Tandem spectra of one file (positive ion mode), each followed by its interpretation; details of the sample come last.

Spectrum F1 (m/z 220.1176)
220.1174 ... 100.0 [C9H18NO5+ (precursor)]
203.1089 ... 6.6
202.1070 ... 39.4 [C9H16NO4+ (H2O lost)]
184.0967 ... 20.2 [C9H14NO3+ (2 H2O lost)]
164.9974 ... 1.9
143.0903 ... 2.3
142.0868 ... 5.6 [C7H12NO2+ (C2H6O3 lost)]
132.1016 ... 1.8
131.0699 ... 2.1 [C6H11O3+ from *C(=O)C(O)C(C)(C)CO]
124.0760 ... 11.8 [C7H10NO+ (C2H8O4 lost)]
116.0348 ... 10.6 [C4H6NO3+ from *C(=O)NCCC(=O)O]
112.0790 ... 1.9
103.0799 ... 4.5
100.0401 ... 2.9 [C4H6NO2+]
99.0274 ... 2.1
98.0233 ... 7.1 [C4H4NO2+]
95.0485 ... 1.7 [C6H7O+]
91.0578 ... 2.0
90.0546 ... 73.9 [C3H8NO2+]
87.0787 ... 2.6
86.0963 ... 2.1 [C5H12N+]
85.0661 ... 2.9
-> C9H17NO5, seen as [M+H]+. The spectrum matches pantothenic acid, CC(C)(CO)C(O)C(=O)NCCC(=O)O (MSI level 2). Compound class: Organic oxygen compounds > Organooxygen compounds. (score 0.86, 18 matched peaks). Retention 34 s.

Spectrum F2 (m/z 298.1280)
298.1263 ... 5.8 [C14H20NO6+ (precursor)]
281.1205 ... 14.6
280.1177 ... 100.0 [C14H18NO5+ (H2O lost)]
263.1108 ... 11.1
262.1065 ... 46.5 [C14H16NO4+ (2 H2O lost)]
252.1229 ... 9.8 [C13H18NO4+ (CH2O2 lost)]
235.1174 ... 4.9
234.1123 ... 46.4 [C13H16NO3+ (CH2O2 + H2O lost)]
216.0988 ... 7.2
198.0911 ... 6.9 [C13H12NO+]
162.0933 ... 5.0
156.0797 ... 8.4
144.0812 ... 9.8 [C10H10N+]
134.0944 ... 4.9
132.0817 ... 17.8 [C9H10N+]
131.0549 ... 11.7
130.0640 ... 7.7
120.0803 ... 29.7 [C8H10N+]
105.0690 ... 6.2 [C8H9+]
103.0533 ... 10.9 [C8H7+]
91.0552 ... 10.1 [C7H7+]
87.0334 ... 6.4
-> Likely formula C14H19NO6 ([M+H]+, ion C14H20NO6+). Likely class: Carboxylic acids and derivatives. Retention 34 s.
Candidates for C14H19NO6 [M+H]+, with the chance of each: 24% O=C(O)C(Cc1ccccc1)NCC1(O)OCC(O)C1O; 19% O=C(O)C(Cc1ccccc1)NCC(=O)C(O)C(O)CO; 57% other

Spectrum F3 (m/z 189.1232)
189.1225 ... 31.1 [C8H17N2O3+ (precursor)]
171.1076 ... 3.3
157.0113 ... 2.2
144.1214 ... 15.4
143.1176 ... 99.3 [C7H15N2O+ (CH2O2 lost)]
133.1048 ... 4.3
132.1019 ... 100.0 [C6H14NO2+ (C2H3NO lost)]
87.0988 ... 3.8
86.0966 ... 76.2 [C5H12N+]
75.0577 ... 3.2
-> Likely formula C8H16N2O3 ([M+H]+, ion C8H17N2O3+). Likely class: Carboxylic acids and derivatives. Retention 35 s.
Candidates for C8H16N2O3 [M+H]+, with the chance of each: 15% Gly-Ile, CCC(C)C(NC(=O)CN)C(=O)O; 12% Gly-Leu, CC(C)CC(NC(=O)CN)C(=O)O; 73% other

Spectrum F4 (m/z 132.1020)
132.1036 ... 31.2
130.0650 ... 4.8
118.0405 ... 9.9
115.0848 ... 6.8
98.9514 ... 4.0
88.0439 ... 9.1
87.1013 ... 20.5
86.0964 ... 100.0 [C5H12N+ (CH2O2 lost)]
86.0731 ... 7.4
-> Likely formula C6H13NO2 ([M+H]+, ion C6H14NO2+). Likely class: Carboxylic acids and derivatives. Retention 37 s.
Candidates for C6H13NO2 [M+H]+, with the chance of each: 7% Leucine, CC(C)CC(N)C(=O)O; 5% Isoleucine, CCC(C)C(N)C(=O)O; 88% other

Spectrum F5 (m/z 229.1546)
229.1538 ... 51.6 [C11H21N2O3+ (precursor)]
147.1143 ... 3.1
117.0656 ... 2.0
116.0698 ... 100.0 [C5H10NO2+]
87.0992 ... 2.6
86.0958 ... 57.4 [C5H12N+]
84.0804 ... 3.0
-> Likely formula C11H20N2O3 ([M+H]+, ion C11H21N2O3+). Likely class: Carboxylic acids and derivatives. Retention 42 s.
Candidates for C11H20N2O3 [M+H]+, with the chance of each: 18% H-Ile-Pro-OH, CCC(C)C(N)C(=O)N1CCCC1C(=O)O; 14% Leucylproline, CC(C)CC(N)C(=O)N1CCCC1C(=O)O; 68% other

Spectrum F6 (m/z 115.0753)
115.0747 ... 100.0 [C6H11O2+ (precursor)]
110.0959 ... 2.7
97.0654 ... 72.5 [C6H9O+ (H2O lost)]
96.9848 ... 1.8
91.0725 ... 2.1
75.0255 ... 2.8
-> Likely formula C6H10O2 ([M+H]+, ion C6H11O2+). Retention 46 s.
Candidates for C6H10O2 [M+H]+, with the chance of each: 24% 2-Hexenoic acid, CCCC=CC(=O)O; 4% Cyclopentanecarboxylic acid, O=C(O)C1CCCC1; 3% Hexane-2,5-dione, CC(=O)CCC(C)=O; 69% other

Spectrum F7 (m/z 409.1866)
206.0993 ... 4.2
205.0974 ... 54.6 [C11H13N2O2+]
189.0720 ... 6.9
188.0712 ... 100.0 [C11H10NO2+]
170.0602 ... 5.2 [C11H8NO+]
159.0950 ... 2.2
146.0593 ... 34.6 [C9H8NO+]
144.0798 ... 10.9 [C10H10N+]
143.0687 ... 4.8
142.0620 ... 2.6
132.0816 ... 2.4
118.0654 ... 7.9 [C8H8N+]
117.0573 ... 2.7
115.0523 ... 2.5
-> Composition C22H25N4O4+; not identified further. Likely class: Indoles and derivatives. Retention 50 s.

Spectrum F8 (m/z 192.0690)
176.0542 ... 2.8
175.0661 ... 2.5
174.0570 ... 14.2
169.0905 ... 2.4
167.9817 ... 2.4
151.0599 ... 8.1
150.0585 ... 99.3 [C5H12NO2S+ (C2H2O lost)]
149.8421 ... 2.4
147.0929 ... 2.6
147.0666 ... 8.5
146.0640 ... 53.7 [C6H12NOS+ (CH2O2 lost)]
145.0705 ... 6.8
144.0655 ... 100.0 [C6H10NO3+ (CH4S lost)]
134.1022 ... 2.4
133.0323 ... 30.5 [C5H9O2S+ (C2H5NO lost)]
116.0637 ... 2.8
115.0753 ... 3.8
113.0614 ... 2.7
104.0521 ... 72.2 [C4H10NS+ (C3H4O3 lost)]
102.0556 ... 3.6 [C4H8NO2+ (C3H6OS lost)]
98.0611 ... 23.5
87.0273 ... 5.9
-> [M+H]+, C7H13NO3S, CSCCC(NC(C)=O)C(=O)O, N-acetyl-dl-methionine [level 2] Alternative with the same formula: CCCC(=O)NC(CS)C(=O)O. (Carboxylic acids and derivatives). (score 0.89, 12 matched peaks). Retention 59 s.

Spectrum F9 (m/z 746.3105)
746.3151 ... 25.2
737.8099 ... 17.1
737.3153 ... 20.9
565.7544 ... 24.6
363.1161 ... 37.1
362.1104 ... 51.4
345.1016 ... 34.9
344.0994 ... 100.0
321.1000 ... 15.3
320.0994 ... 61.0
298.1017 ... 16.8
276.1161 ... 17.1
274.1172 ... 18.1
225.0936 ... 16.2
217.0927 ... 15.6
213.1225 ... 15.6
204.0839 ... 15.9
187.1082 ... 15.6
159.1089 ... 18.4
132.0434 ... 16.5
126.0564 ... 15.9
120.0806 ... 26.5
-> Unknown. Retention 137 s.

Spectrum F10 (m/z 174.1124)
174.1122 ... 9.9 [C8H16NO3+ (precursor)]
156.1034 ... 3.7
133.1032 ... 4.7
132.1016 ... 83.5 [C6H14NO2+ (C2H2O lost)]
129.1131 ... 8.0
128.1064 ... 79.4 [C7H14NO+ (CH2O2 lost)]
87.1003 ... 4.3
86.0963 ... 100.0 [C5H12N+ (C3H4O3 lost)]
-> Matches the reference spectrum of N-acetyl-l-leucine. Formula C8H15NO3, ion [M+H]+, structure CC(=O)NC(CC(C)C)C(=O)O. A positional isomer or stereoisomer could give the same spectrum. Compound class: Carboxylic acids and derivatives. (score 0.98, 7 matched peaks). Retention 140 s.

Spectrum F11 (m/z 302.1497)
302.1497 ... 28.8 [C16H20N3O3+ (precursor)]
286.1259 ... 14.3
285.1226 ... 100.0 [C16H17N2O3+ (NH3 lost)]
257.1275 ... 6.8 [C15H17N2O2+ (CH3NO lost)]
172.0779 ... 4.6
171.0753 ... 7.0
170.0599 ... 18.3 [C11H8NO+]
160.0944 ... 12.2
159.0917 ... 88.0 [C10H11N2+]
144.0998 ... 2.6
144.0802 ... 10.6 [C10H10N+]
142.0643 ... 5.0
133.0857 ... 2.0
132.0813 ... 18.3 [C9H10N+]
131.0684 ... 2.6
130.0656 ... 12.0
125.0714 ... 2.0
117.0568 ... 6.5
116.0704 ... 16.9
115.0554 ... 2.7
114.0550 ... 8.6
86.0964 ... 2.7
-> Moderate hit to trp-pro, c1ccc2[nH]cc(CC(N)C(=O)N3CCCC3C(=O)O)c2c1; C16H19N3O3 as [M+H]+. The formula is firmer than the structure. Belongs to Organic acids and derivatives / Carboxylic acids and derivatives. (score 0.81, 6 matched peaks). Retention 143 s.

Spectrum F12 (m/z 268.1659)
268.1656 ... 56.2 [C13H22N3O3+ (precursor)]
254.1421 ... 2.8
251.1537 ... 3.3
250.1539 ... 11.5
222.1610 ... 15.6 [C12H20N3O+ (CH2O2 lost)]
219.1130 ... 2.8
195.0982 ... 3.2
185.0518 ... 2.7
184.1467 ... 3.5
157.0798 ... 4.0
156.0766 ... 100.0 [C6H10N3O2+]
155.1195 ... 4.0
136.0782 ... 2.8
130.0901 ... 3.1
120.0660 ... 3.8
111.0750 ... 10.4
110.0715 ... 97.4 [C5H8N3+]
95.0615 ... 10.3
93.0439 ... 3.1
84.0804 ... 5.9 [C5H10N+]
83.0575 ... 4.1
82.0499 ... 4.3
-> Likely formula C13H21N3O3 ([M+H]+, ion C13H22N3O3+). Likely class: Carboxylic acids and derivatives. Retention 145 s.
Candidates for C13H21N3O3 [M+H]+, with the chance of each: 10% 2-(heptanoylamino)-3-(1H-imidazol-5-yl)propanoic acid, CCCCCCC(=O)NC(Cc1cnc[nH]1)C(=O)O (in silico); 9% His-C7:0, CCCCCCC(=O)NC(Cc1ncc[nH]1)C(=O)O; 81% other

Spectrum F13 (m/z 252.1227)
252.1238 ... 11.8 [C13H18NO4+ (precursor)]
236.0370 ... 2.6
207.1211 ... 3.7
206.1174 ... 17.7 [C12H16NO2+ (CH2O2 lost)]
183.0855 ... 8.4
182.0809 ... 100.0 [C9H12NO3+ from *NC(Cc1ccc(O)cc1)C(=O)O]
166.0590 ... 2.0
165.0542 ... 29.1 [C9H9O3+ from *C(Cc1ccc(O)cc1)C(=O)O]
137.0775 ... 5.3
136.0753 ... 38.8 [C8H10NO+ tyrosine immonium]
123.0429 ... 4.8
119.0491 ... 4.0 [C8H7O+]
-> [M+H]+ of Tyr-C4:0 (C13H17NO4); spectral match. CCCC(=O)NC(Cc1ccc(O)cc1)C(=O)O. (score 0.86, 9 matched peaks). Retention 147 s.

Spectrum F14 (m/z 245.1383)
227.1286 ... 21.1 [C12H19O4+ (H2O lost)]
210.1194 ... 4.4
209.1177 ... 6.9 [C12H17O3+ (2 H2O lost)]
192.1098 ... 7.1
191.1080 ... 32.4
182.1259 ... 5.2
181.1229 ... 23.2 [C11H17O2+ (CH2O2 + H2O lost)]
167.1031 ... 3.8
163.1107 ... 33.5
149.0952 ... 8.3 [C10H13O+ (C2H8O4 lost)]
145.1003 ... 2.8
135.1175 ... 10.5 [C10H15+]
133.0985 ... 3.6
131.0944 ... 3.2
122.1005 ... 2.8
121.1012 ... 100.0 [C9H13+]
120.0874 ... 4.5
119.0861 ... 11.5 [C9H11+]
102.0542 ... 2.9
86.0973 ... 2.9
81.0713 ... 3.2
79.0551 ... 3.5
-> Composition C12H21O5+; not identified further. Another ion of the same compound would help confirm this. Retention 148 s.

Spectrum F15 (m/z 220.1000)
220.1000 ... 8.0 [C9H18NO3S+ (precursor)]
202.0913 ... 2.7
174.0944 ... 14.5 [C8H16NOS+ (CH2O2 lost)]
173.1026 ... 2.5
172.0971 ... 33.0 [C8H14NO3+ (CH4S lost)]
151.0604 ... 8.1
150.0582 ... 100.0 [C5H12NO2S+ from *NC(CCSC)C(=O)O]
133.0313 ... 18.9 [C5H9O2S+ from *C(CCSC)C(=O)O]
126.0898 ... 4.6
105.0569 ... 4.4
104.0527 ... 51.8 [C4H10NS+]
102.0546 ... 2.8 [C4H8NO2+]
96.0828 ... 2.1
-> Putatively Met-C4:0 (C9H17NO3S, [M+H]+): CCCC(=O)NC(CCSC)C(=O)O. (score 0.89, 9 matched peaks). Retention 150 s.

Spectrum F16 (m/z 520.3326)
520.3359 ... 12.6 [C22H50NO12+ (precursor)]
518.2554 ... 2.8
518.2091 ... 3.2
505.3248 ... 3.2
504.3197 ... 10.2
503.3049 ... 61.9 [C22H47O12+ (NH3 lost)]
459.2765 ... 5.5
415.2515 ... 4.5
371.2281 ... 3.4
283.1763 ... 5.4
265.1644 ... 3.7
239.1483 ... 2.8
221.1384 ... 10.9 [C10H21O5+]
178.1167 ... 3.4
177.1121 ... 57.1 [C8H17O4+]
175.0926 ... 2.7
134.0883 ... 4.0
133.0857 ... 100.0 [C6H13O3+]
131.0679 ... 4.9
116.0705 ... 3.4
89.0598 ... 67.5 [C4H9O2+]
87.0447 ... 8.6 [C4H7O2+]
-> [M+NH4]+ of C22H46O12. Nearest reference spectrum undecaethylene glycol, O(CCOCCO)CCOCCOCCOCCOCCOCCOCCOCCOCCO; the fit is partial, so an isomer is as likely. Belongs to Organic oxygen compounds / Organooxygen compounds. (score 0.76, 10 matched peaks). Retention 151 s.

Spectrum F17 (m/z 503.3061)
503.3083 ... 8.7 [C22H47O12+ (precursor)]
501.2299 ... 3.5
501.1833 ... 3.8
461.2328 ... 3.6
415.2731 ... 3.5
327.1229 ... 3.6
303.1670 ... 3.6
301.1579 ... 4.3
221.1329 ... 8.3 [C17H17+]
206.0909 ... 3.4
177.1123 ... 34.1 [C8H17O4+ from *CCOCCOCCOCCO]
146.0615 ... 4.4
137.0397 ... 3.5
136.0772 ... 5.3
134.0896 ... 7.2
133.0861 ... 82.9 [C6H13O3+ from *CCOCCOCCO]
120.0829 ... 6.4
117.0918 ... 4.4 [C6H13O2+]
114.1034 ... 3.7
90.0627 ... 4.9
89.0601 ... 100.0 [C4H9O2+ from *CCOCCO]
87.0443 ... 10.1 [C4H7O2+]
-> C22H46O12, seen as [M+H]+; assigned to undecaethylene glycol, OCCOCCOCCOCCOCCOCCOCCOCCOCCOCCOCCO. Likely class: Organooxygen compounds. Retention 152 s.
Candidates for C22H46O12 [M+H]+, with the chance of each: 92% undecaethylene glycol, OCCOCCOCCOCCOCCOCCOCCOCCOCCOCCOCCO; 8% other

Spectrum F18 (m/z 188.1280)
188.1286 ... 34.4 [C9H18NO3+ (precursor)]
171.1210 ... 3.9
170.1178 ... 22.6 [C9H16NO2+ (H2O lost)]
143.1252 ... 3.0
142.1225 ... 86.2 [C8H16NO+ (CH2O2 lost)]
133.1062 ... 3.9
132.1022 ... 59.9 [C6H14NO2+ (C3H4O lost)]
118.0843 ... 5.5
99.0806 ... 3.6
90.0546 ... 21.6
87.0992 ... 3.3
86.0967 ... 100.0 [C5H12N+]
-> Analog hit: N-acetyl-l-leucine | CC(=O)NC(CC(C)C)C(=O)O | [M+H]+ | delta +14.0157 | +CH2. (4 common, 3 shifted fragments) Ion C9H18NO3+, neutral C9H17NO3. Most simply one more CH2 (methylated form or homolog), position undetermined. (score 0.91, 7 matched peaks). Retention 153 s.

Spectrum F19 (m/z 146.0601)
146.0603 ... 100.0 [C9H8NO+ (precursor)]
119.0691 ... 5.0
118.0652 ... 71.0 [C8H8N+ (CO lost)]
117.0554 ... 2.9
91.0537 ... 10.1 [C7H7+ (C2HNO lost)]
-> Composition C9H8NO+; not identified further. Retention 156 s.

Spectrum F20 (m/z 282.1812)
282.1819 ... 100.0 [C14H24N3O3+ (precursor)]
265.1714 ... 2.2
264.1717 ... 3.9 [C14H22N3O2+ (H2O lost)]
237.1780 ... 3.6
237.1068 ... 2.6
236.1763 ... 25.9 [C13H22N3O+ (CH2O2 lost)]
157.0786 ... 5.4
156.0766 ... 98.5 [C6H10N3O2+]
121.0288 ... 4.4
111.0726 ... 4.9
110.0705 ... 85.2 [C5H8N3+]
93.0442 ... 2.7
86.0965 ... 2.3
83.0587 ... 3.3
-> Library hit: C(CCC)CCCC(=O)NC(Cc1c[nH]cn1)C(=O)O; C14H23N3O3; [M+H]+. Alternative with the same formula: His-C8:0 (CCCCCCCC(=O)NC(Cc1ncc[nH]1)C(=O)O). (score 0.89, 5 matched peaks). Retention 159 s.

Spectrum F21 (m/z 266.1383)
262.1198 ... 2.9
220.1284 ... 3.9
209.0802 ... 3.3
183.0813 ... 6.0 [C13H11O+ (CH9NO3 lost)]
182.0813 ... 100.0 [C9H12NO3+ (C5H8O lost)]
170.0632 ... 4.3
165.0538 ... 43.5 [C9H9O3+]
152.0698 ... 13.5 [C8H10NO2+]
151.0857 ... 3.9
148.0542 ... 5.7
147.0430 ... 10.4 [C9H7O2+]
139.1031 ... 2.9
137.0737 ... 7.1
136.0754 ... 58.4 [C8H10NO+]
134.0603 ... 9.4 [C8H8NO+]
123.0413 ... 18.0
119.0502 ... 8.0
109.0657 ... 2.7
107.0426 ... 3.2
95.0496 ... 10.1 [C6H7O+]
91.0535 ... 4.1 [C7H7+]
85.0641 ... 8.1 [C5H9O+]
-> Composition C14H20NO4+; not identified further. Likely class: Carboxylic acids and derivatives. Retention 159 s.

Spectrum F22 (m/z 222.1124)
222.1132 ... 2.9 [C12H16NO3+ (precursor)]
176.1083 ... 16.0
167.0887 ... 6.1
166.0861 ... 79.2 [C9H12NO2+ from *NC(Cc1ccccc1)C(=O)O]
149.0601 ... 3.5 [C9H9O2+ from *C(Cc1ccccc1)C(=O)O]
121.0840 ... 8.9
120.0807 ... 100.0 [C8H10N+ phenylalanine immonium]
103.0547 ... 3.2
-> C12H15NO3, [M+H]+, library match (level 2). SMILES CCC(=O)NC(Cc1ccccc1)C(=O)O. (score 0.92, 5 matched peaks). Retention 161 s.

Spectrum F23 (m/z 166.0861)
166.0872 ... 16.7 [C9H12NO2+ (precursor)]
149.0606 ... 2.3
131.0511 ... 5.9
121.0835 ... 15.4
120.9818 ... 3.3
120.0811 ... 100.0 [C8H10N+ (CH2O2 lost)]
107.0873 ... 3.7
93.0682 ... 2.2
-> Composition C9H12NO2+; not identified further. Likely class: Carboxylic acids and derivatives. Possibly formed in the source. Retention 161 s.

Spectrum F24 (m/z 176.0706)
176.0692 ... 39.3 [C10H10NO2+ (precursor)]
142.9954 ... 3.8
134.0443 ... 5.1
131.0673 ... 11.3
130.0644 ... 100.0 [C9H8N+ (CH2O2 lost)]
120.0798 ... 21.2 [C8H10N+ (C2O2 lost)]
89.0381 ... 3.6
-> Likely formula C10H9NO2 ([M+H]+, ion C10H10NO2+). Retention 161 s.
Candidates for C10H9NO2 [M+H]+, with the chance of each: 16% Indole-3-acetic acid, O=C(O)Cc1c[nH]c2ccccc12; 4% 2-(1H-isoindol-1-yl)acetic acid, O=C(O)CC1N=Cc2ccccc21; 4% 1H-indol-3-ylmethyl formate, O=COCc1c[nH]c2ccccc12; 76% other

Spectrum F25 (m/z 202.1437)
202.1436 ... 23.6 [C10H20NO3+ (precursor)]
184.1337 ... 10.1 [C10H18NO2+ (H2O lost)]
156.1381 ... 20.4 [C9H18NO+ (CH2O2 lost)]
133.1057 ... 5.7
132.1015 ... 100.0 [C6H14NO2+ (C4H6O lost)]
118.0863 ... 2.3
87.0990 ... 3.6
86.0964 ... 68.7 [C5H12N+]
-> Composition C10H20NO3+; not identified further. Likely class: Carboxylic acids and derivatives. Retention 167 s.

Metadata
Sample origin: Homo sapiens
Mass spectrometer: maXis
Method: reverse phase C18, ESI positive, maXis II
Extract: methanol-water (1:1)
Clinical group: healthy
Material: feces
Data set: twin study
